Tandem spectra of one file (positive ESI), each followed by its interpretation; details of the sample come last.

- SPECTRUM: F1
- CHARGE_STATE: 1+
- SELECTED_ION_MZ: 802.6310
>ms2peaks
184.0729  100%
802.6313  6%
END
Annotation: Lipid PC 37:1 (C45H88NO8P, [M+H]+); chains and positions are not fixed. Eluted at 11.4 min. CE 25.
Fragment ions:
  m/z 184.0729 C5H15NO4P+
  m/z 802.6313 C45H89NO8P+ precursor

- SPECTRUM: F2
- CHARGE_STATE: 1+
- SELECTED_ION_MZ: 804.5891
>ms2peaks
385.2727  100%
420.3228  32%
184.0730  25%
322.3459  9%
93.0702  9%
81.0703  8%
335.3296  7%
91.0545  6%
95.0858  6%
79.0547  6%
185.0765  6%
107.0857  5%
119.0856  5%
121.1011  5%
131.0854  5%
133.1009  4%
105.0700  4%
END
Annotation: C47H82NO7P, [M+H]+: PE O-42:7 or an isomer (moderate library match). Eluted at 11.4 min. CE 25.
Fragment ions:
  m/z 91.0545 C7H7+
  m/z 93.0702 C7H9+
  m/z 95.0858 C7H11+
  m/z 105.0700 C8H9+
  m/z 107.0857 C8H11+
  m/z 119.0856 C9H11+
  m/z 121.1011 C9H13+
  m/z 131.0854 C10H11+
  m/z 133.1009 C10H13+
  m/z 184.0730 C5H15NO4P+
  m/z 322.3459 C22H44N+
  m/z 420.3228 C22H47NO4P+

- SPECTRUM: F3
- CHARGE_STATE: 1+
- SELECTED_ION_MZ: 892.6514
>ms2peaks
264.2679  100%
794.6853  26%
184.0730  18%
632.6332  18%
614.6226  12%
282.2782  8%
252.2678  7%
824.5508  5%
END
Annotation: C48H94NO11S+; most likely C48H93NO11S as [M+H]+. No structure assigned. Likely class: Sphingolipids. Eluted at 11.5 min. CE 25.
Fragment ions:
  m/z 184.0730 C9H12O4+•
  m/z 264.2679 C18H34N+
  m/z 614.6226 C42H80NO+
  m/z 632.6332 C42H82NO2+
  m/z 794.6853 C48H92NO7+ (H2O4S lost)

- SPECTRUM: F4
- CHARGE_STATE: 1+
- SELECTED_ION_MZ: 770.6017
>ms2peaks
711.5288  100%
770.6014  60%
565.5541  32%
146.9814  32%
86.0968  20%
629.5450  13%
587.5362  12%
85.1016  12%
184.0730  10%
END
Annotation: Lipid PC O-34:0 (C42H86NO7P, [M+Na]+); chains and positions are not fixed. Another ion of the same compound would help confirm this. Eluted at 11.5 min. CE 25.
Fragment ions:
  m/z 85.1016 C6H13+
  m/z 86.0968 C5H12N+
  m/z 146.9814 C2H5NaO4P+
  m/z 565.5541 C37H73O3+
  m/z 587.5362 C37H72NaO3+
  m/z 711.5288 C39H77NaO7P+ (C3H9N lost)
  m/z 770.6014 C42H86NNaO7P+ precursor

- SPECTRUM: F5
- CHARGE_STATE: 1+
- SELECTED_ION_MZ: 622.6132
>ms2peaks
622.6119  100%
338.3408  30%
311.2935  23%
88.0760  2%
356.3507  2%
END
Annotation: Ion formula C40H80NO3+; adduct and structure open. Eluted at 11.6 min. CE 25.
Fragment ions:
  m/z 88.0760 C4H10NO+
  m/z 338.3408 C22H44NO+
  m/z 622.6119 C40H80NO3+ precursor

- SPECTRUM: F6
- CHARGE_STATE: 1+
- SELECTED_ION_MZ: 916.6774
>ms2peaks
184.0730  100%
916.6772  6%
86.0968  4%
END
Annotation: C54H95NO8P+; most likely C54H94NO8P as [M+H]+. No structure assigned. Likely class: Glycerophospholipids. Eluted at 11.6 min. CE 25.
Fragment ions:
  m/z 86.0968 C5H12N+
  m/z 184.0730 C5H15NO4P+
  m/z 916.6772 C54H95NO8P+ precursor

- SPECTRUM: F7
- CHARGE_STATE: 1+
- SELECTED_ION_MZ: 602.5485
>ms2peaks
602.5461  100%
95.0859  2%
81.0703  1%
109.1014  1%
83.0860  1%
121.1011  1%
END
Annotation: Lipid Cer 37:1;O2 (C37H73NO3, [M+Na]+); chains and positions are not fixed. Another ion of the same compound would help confirm this. Eluted at 11.6 min. CE 25.
Fragment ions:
  m/z 81.0703 C6H9+
  m/z 83.0860 C6H11+
  m/z 95.0859 C7H11+
  m/z 109.1014 C8H13+
  m/z 121.1011 C9H13+
  m/z 602.5461 C37H73NNaO3+ precursor

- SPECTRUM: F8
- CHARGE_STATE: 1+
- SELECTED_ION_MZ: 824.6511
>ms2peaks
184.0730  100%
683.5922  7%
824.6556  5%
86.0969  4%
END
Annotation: C48H91NO7P+; most likely C48H90NO7P as [M+H]+. No structure assigned. Eluted at 11.7 min. CE 25.
Fragment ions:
  m/z 86.0969 C5H12N+
  m/z 184.0730 C5H15NO4P+
  m/z 824.6556 C48H91NO7P+ precursor

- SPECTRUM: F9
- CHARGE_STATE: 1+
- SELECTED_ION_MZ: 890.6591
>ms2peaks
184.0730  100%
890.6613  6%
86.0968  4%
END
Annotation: PC 44:6, C52H92NO8P, [M+H]+; phosphatidylcholine by its class-specific fragments. Eluted at 11.7 min. CE 25.
Fragment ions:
  m/z 86.0968 C5H12N+
  m/z 184.0730 C5H15NO4P+
  m/z 890.6613 C52H93NO8P+ precursor

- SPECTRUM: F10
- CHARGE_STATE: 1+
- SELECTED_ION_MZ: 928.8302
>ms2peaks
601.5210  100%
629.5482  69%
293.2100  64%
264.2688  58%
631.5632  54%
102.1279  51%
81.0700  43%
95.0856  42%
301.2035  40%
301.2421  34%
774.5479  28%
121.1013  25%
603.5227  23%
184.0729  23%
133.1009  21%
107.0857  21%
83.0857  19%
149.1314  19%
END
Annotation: Ion formula C59H110NO6+; adduct and structure open. Eluted at 11.8 min. CE 25.
Fragment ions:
  m/z 81.0700 C6H9+
  m/z 83.0857 C6H11+
  m/z 95.0856 C7H11+
  m/z 107.0857 C8H11+
  m/z 121.1013 C9H13+
  m/z 133.1009 C10H13+
  m/z 184.0729 C9H12O4+•
  m/z 264.2688 C18H34N+
  m/z 301.2035 C19H27NO2+•
  m/z 601.5210 C39H69O4+

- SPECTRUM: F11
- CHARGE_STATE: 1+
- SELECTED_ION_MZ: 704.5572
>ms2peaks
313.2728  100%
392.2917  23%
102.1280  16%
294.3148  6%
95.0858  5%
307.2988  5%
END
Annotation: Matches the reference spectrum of PE O-34:1: C39H78NO7P, ion [M+H]+. Only the total of carbons and double bonds is known. Eluted at 11.8 min. CE 25.
Fragment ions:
  m/z 95.0858 C7H11+
  m/z 294.3148 C20H40N+
  m/z 392.2917 C20H43NO4P+

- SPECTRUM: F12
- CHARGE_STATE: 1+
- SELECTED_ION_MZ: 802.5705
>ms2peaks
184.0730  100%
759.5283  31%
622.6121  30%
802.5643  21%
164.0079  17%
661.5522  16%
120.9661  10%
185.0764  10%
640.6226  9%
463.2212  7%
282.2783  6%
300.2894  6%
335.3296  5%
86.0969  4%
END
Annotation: Ion formula C45H82NNaO7P+; adduct and structure open. Another ion of the same compound would help confirm this. Eluted at 11.8 min. CE 25.
Fragment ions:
  m/z 86.0969 C5H12N+
  m/z 164.0079 C2H8NNaO4P+
  m/z 300.2894 C18H38NO2+
  m/z 335.3296 C21H44NaO+
  m/z 463.2212 C23H37NaO6P+
  m/z 622.6121 C40H80NO3+
  m/z 661.5522 C43H74NaO3+
  m/z 759.5283 C43H77NaO7P+ (C2H5N lost)
  m/z 802.5643 C45H82NNaO7P+ precursor

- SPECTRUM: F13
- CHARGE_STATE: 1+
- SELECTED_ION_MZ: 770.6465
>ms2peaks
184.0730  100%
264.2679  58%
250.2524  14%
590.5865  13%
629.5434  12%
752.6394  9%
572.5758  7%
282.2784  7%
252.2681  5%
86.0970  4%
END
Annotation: Fragments are those of a hexosylceramide. Mass fits HexCer 18:1;O2/21:0, C45H87NO8, as [M+H]+. Eluted at 11.8 min. CE 25.
Fragment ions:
  m/z 250.2524 C17H32N+
  m/z 252.2681 C17H34N+
  m/z 264.2679 C18H34N+
  m/z 282.2784 C18H36NO+
  m/z 572.5758 C39H74NO+
  m/z 590.5865 C39H76NO2+
  m/z 752.6394 C45H86NO7+ (H2O lost)

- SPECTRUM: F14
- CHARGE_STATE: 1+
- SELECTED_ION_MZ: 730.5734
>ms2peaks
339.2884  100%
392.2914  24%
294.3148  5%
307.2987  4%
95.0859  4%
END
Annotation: Ion formula C41H81NO7P+; adduct and structure open. Likely class: Glycerophospholipids. Eluted at 11.8 min. CE 25.
Fragment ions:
  m/z 95.0859 C7H11+
  m/z 294.3148 C20H40N+
  m/z 307.2987 C21H39O+
  m/z 339.2884 C21H39O3+
  m/z 392.2914 C20H43NO4P+

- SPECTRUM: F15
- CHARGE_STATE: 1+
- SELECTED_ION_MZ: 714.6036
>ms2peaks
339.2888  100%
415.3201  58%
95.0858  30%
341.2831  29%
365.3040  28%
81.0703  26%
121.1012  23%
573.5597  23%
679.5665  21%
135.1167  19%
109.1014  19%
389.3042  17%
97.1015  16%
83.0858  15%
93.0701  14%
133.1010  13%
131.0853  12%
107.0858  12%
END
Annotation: diacylglycerol; DG 18:1_24:5; C45H76O5; [M+NH4]+. Chain lengths come from the fragments; sn-positions and double-bond positions are open. Eluted at 11.8 min. CE 25.
Fragment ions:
  m/z 81.0703 C6H9+
  m/z 83.0858 C6H11+
  m/z 93.0701 C7H9+
  m/z 95.0858 C7H11+
  m/z 97.1015 C7H13+
  m/z 107.0858 C8H11+
  m/z 109.1014 C8H13+
  m/z 121.1012 C9H13+
  m/z 131.0853 C10H11+
  m/z 133.1010 C10H13+
  m/z 135.1167 C10H15+
  m/z 339.2888 C21H39O3+
  m/z 341.2831 C24H37O+
  m/z 389.3042 C25H41O3+
  m/z 415.3201 C27H43O3+
  m/z 573.5597 C39H73O2+
  m/z 679.5665 C45H75O4+ (H2O + NH3 lost)

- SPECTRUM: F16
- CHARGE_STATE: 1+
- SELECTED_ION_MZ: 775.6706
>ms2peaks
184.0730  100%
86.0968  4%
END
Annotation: Lipid: SM 39:0;O2 (C44H91N2O6P, [M+H]+). Sum composition; the individual chains are not resolved. Eluted at 11.8 min. CE 25.
Fragment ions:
  m/z 86.0968 C5H12N+
  m/z 184.0730 C5H15NO4P+

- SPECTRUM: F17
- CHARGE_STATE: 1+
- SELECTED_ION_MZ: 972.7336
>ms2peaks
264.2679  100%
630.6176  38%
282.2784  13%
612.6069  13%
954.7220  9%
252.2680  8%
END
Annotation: C54H102NO13+; most likely C54H101NO13 as [M+H]+. No structure assigned. Eluted at 11.8 min. CE 25.
Fragment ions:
  m/z 252.2680 C17H34N+
  m/z 264.2679 C18H34N+
  m/z 282.2784 C18H36NO+
  m/z 612.6069 C42H78NO+
  m/z 630.6176 C42H80NO2+
  m/z 954.7220 C54H100NO12+ (H2O lost)

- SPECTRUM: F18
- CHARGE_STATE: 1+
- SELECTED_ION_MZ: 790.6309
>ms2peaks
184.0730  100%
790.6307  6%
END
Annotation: Ion formula C44H89NO8P+; adduct and structure open. Likely class: Glycerophospholipids. Eluted at 11.9 min. CE 25.
Fragment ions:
  m/z 184.0730 C5H15NO4P+
  m/z 790.6307 C44H89NO8P+ precursor

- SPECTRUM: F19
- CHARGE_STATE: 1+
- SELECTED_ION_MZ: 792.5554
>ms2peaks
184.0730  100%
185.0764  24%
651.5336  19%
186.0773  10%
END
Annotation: Ion formula C45H79NO8P+; adduct and structure open. Eluted at 11.9 min. CE 25.
Fragment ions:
  m/z 184.0730 C5H15NO4P+

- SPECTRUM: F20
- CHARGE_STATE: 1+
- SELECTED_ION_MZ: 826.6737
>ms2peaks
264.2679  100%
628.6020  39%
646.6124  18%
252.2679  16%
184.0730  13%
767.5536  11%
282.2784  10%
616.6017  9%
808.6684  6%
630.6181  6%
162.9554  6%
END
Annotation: Lipid HexCer 42:2;O3 (C48H91NO9, [M+H]+); chains and positions are not fixed. Eluted at 11.9 min. CE 25.
Fragment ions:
  m/z 184.0730 C9H12O4+•
  m/z 252.2679 C17H34N+
  m/z 264.2679 C18H34N+
  m/z 282.2784 C18H36NO+
  m/z 616.6017 C41H78NO2+
  m/z 628.6020 C42H78NO2+
  m/z 630.6181 C42H80NO2+
  m/z 646.6124 C42H80NO3+
  m/z 808.6684 C48H90NO8+ (H2O lost)

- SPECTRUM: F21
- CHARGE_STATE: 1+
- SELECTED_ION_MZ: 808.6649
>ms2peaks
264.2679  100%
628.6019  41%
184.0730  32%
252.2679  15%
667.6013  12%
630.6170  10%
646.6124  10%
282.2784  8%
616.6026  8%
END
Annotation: hexosylceramide; HexCer 18:1;O2/24:2; C48H89NO8; [M+H]+. Eluted at 12.0 min. CE 25.
Fragment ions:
  m/z 264.2679 C18H34N+
  m/z 282.2784 C18H36NO+
  m/z 616.6026 C41H78NO2+
  m/z 628.6019 C42H78NO2+
  m/z 630.6170 C42H80NO2+
  m/z 646.6124 C42H80NO3+
  m/z 667.6013 C45H79O3+

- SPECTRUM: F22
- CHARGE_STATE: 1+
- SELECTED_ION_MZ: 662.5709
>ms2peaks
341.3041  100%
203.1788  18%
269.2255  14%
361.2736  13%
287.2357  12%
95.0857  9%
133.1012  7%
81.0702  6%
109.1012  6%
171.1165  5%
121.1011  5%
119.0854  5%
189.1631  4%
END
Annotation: [M+NH4]+ of DG 18:0_20:4, C41H72O5; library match, given at the level the spectrum supports. Eluted at 12.0 min. CE 25.
Fragment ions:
  m/z 95.0857 C7H11+
  m/z 109.1012 C8H13+
  m/z 119.0854 C9H11+
  m/z 121.1011 C9H13+
  m/z 133.1012 C10H13+
  m/z 171.1165 C13H15+
  m/z 203.1788 C15H23+
  m/z 341.3041 C21H41O3+
  m/z 361.2736 C23H37O3+

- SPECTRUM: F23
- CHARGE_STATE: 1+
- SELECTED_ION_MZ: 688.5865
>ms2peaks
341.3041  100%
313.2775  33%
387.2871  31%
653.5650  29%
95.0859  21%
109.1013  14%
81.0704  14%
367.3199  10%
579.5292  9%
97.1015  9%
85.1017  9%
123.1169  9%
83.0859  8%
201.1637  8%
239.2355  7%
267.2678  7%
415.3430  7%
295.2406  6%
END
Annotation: Ion formula C43H78NO5+; adduct and structure open. Eluted at 12.0 min. CE 25.
Fragment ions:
  m/z 81.0704 C6H9+
  m/z 83.0859 C6H11+
  m/z 85.1017 C6H13+
  m/z 95.0859 C7H11+
  m/z 97.1015 C7H13+
  m/z 109.1013 C8H13+
  m/z 123.1169 C9H15+
  m/z 201.1637 C15H21+
  m/z 267.2678 C18H35O+
  m/z 313.2775 C22H35N+•
  m/z 341.3041 C21H41O3+
  m/z 367.3199 C23H43O3+
  m/z 415.3430 C24H47O5+

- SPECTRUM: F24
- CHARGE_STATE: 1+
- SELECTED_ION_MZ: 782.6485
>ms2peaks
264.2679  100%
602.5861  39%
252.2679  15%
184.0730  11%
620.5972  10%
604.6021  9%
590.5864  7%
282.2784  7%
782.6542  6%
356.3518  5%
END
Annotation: [M+H]+ of HexCer 18:1;O2/22:1, C46H87NO8 (rule-based lipid annotation). Double-bond positions are not determined. Eluted at 12.1 min. CE 25.
Fragment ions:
  m/z 252.2679 C17H34N+
  m/z 264.2679 C18H34N+
  m/z 282.2784 C18H36NO+
  m/z 356.3518 C22H46NO2+
  m/z 590.5864 C39H76NO2+
  m/z 602.5861 C40H76NO2+
  m/z 604.6021 C40H78NO2+
  m/z 620.5972 C40H78NO3+
  m/z 782.6542 C46H88NO8+ precursor

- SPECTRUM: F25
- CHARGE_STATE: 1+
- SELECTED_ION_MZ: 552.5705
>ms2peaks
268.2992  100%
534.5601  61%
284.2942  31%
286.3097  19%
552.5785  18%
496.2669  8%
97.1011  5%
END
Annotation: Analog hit: Cer 38:0;O2 | [M+H]+ | delta -44.0262 | -C2H4O. Formula C36H73NO2, [M+H]+. The scaffold is a hypothesis. Eluted at 12.1 min. CE 25.
Fragment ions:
  m/z 97.1011 C7H13+
  m/z 268.2992 C18H38N+
  m/z 284.2942 C18H38NO+
  m/z 286.3097 C18H40NO+
  m/z 534.5601 C36H72NO+ (H2O lost)
  m/z 552.5785 C36H74NO2+ precursor

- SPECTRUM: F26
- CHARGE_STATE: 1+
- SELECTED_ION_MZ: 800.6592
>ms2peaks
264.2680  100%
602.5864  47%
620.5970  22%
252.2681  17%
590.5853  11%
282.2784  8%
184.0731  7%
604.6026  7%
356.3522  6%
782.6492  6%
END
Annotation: C46H90NO9+; most likely C46H89NO9 as [M+H]+. No structure assigned. Likely class: Fatty Acyls. Eluted at 12.1 min. CE 25.
Fragment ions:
  m/z 252.2681 C17H34N+
  m/z 264.2680 C18H34N+
  m/z 282.2784 C18H36NO+
  m/z 356.3522 C22H46NO2+
  m/z 602.5864 C40H76NO2+
  m/z 604.6026 C40H78NO2+
  m/z 620.5970 C40H78NO3+
  m/z 782.6492 C46H88NO8+ (H2O lost)

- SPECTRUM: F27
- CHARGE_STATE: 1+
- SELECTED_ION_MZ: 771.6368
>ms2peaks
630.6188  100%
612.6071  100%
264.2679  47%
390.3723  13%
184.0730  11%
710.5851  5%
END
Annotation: Ion formula C44H88N2O6P+; adduct and structure open. Eluted at 12.1 min. CE 25.
Fragment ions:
  m/z 184.0730 C5H15NO4P+
  m/z 264.2679 C18H34N+
  m/z 390.3723 C26H48NO+
  m/z 612.6071 C42H78NO+
  m/z 630.6188 C42H80NO2+
  m/z 710.5851 C42H81NO5P+ (C2H7NO lost)

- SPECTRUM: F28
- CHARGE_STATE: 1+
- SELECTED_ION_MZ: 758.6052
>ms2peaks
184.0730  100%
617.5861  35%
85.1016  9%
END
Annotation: Ion formula C43H85NO7P+; adduct and structure open. Eluted at 12.2 min. CE 25.
Fragment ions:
  m/z 85.1016 C6H13+
  m/z 184.0730 C5H15NO4P+
  m/z 617.5861 C41H77O3+

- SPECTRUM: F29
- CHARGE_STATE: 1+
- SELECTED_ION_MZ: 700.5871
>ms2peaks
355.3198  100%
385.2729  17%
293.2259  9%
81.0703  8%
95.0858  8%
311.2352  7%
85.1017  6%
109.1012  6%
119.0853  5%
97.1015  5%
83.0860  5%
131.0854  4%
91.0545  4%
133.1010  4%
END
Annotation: Lipid: DG 19:0_22:6 (C44H74O5, [M+NH4]+). Eluted at 12.2 min. CE 25.
Fragment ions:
  m/z 81.0703 C6H9+
  m/z 83.0860 C6H11+
  m/z 85.1017 C6H13+
  m/z 91.0545 C7H7+
  m/z 95.0858 C7H11+
  m/z 97.1015 C7H13+
  m/z 109.1012 C8H13+
  m/z 119.0853 C9H11+
  m/z 131.0854 C10H11+
  m/z 133.1010 C10H13+
  m/z 293.2259 C22H29+
  m/z 355.3198 C22H43O3+
  m/z 385.2729 C25H37O3+

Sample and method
Sample origin: Mus musculus
Instrument: Thermo Q Exactive Plus Orbitrap
Method: positive mode, reversed phase C18
Material: liver
Genotype: wild type
Treatment: 24 h fasting then N-acetylcysteine
Time: 3 h NAC
Sample: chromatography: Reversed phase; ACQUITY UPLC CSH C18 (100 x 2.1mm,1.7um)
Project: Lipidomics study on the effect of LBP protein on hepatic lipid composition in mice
